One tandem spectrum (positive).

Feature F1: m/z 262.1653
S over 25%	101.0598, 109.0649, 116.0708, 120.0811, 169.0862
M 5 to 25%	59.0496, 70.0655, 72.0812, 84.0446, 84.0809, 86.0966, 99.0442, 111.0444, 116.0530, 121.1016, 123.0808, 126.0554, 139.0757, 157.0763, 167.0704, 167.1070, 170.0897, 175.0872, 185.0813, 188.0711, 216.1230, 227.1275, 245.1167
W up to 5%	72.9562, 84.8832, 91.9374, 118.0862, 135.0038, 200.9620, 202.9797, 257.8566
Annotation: Ion formula C12H24NO5+; adduct and structure open. Elutes at 127 s.
Annotated peaks: m/z 59.0496 C3H7O+ | m/z 99.0442 C5H7O2+ | m/z 101.0598 C5H9O2+ | m/z 109.0649 C7H9O+ | m/z 111.0444 C6H7O2+ | m/z 121.1016 C9H13+ | m/z 123.0808 C8H11O+ | m/z 139.0757 C8H11O2+ | m/z 167.0704 C9H11O3+ (loss of C3H13NO2) | m/z 167.1070 C10H15O2+ (loss of C2H9NO3) | m/z 169.0862 C9H13O3+ (loss of C3H11NO2) | m/z 185.0813 C9H13O4+ (loss of C3H11NO) | m/z 216.1230 C10H18NO4+ (loss of C2H6O) | m/z 227.1275 C12H19O4+ (loss of H2O + NH3)

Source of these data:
Source: Mus musculus
MS platform: Q Exactive
Sample: material: feces; treatment: mono-colonized with Bacteroides salanitronis
Project: Mono-Colonized GF Reporter Mice
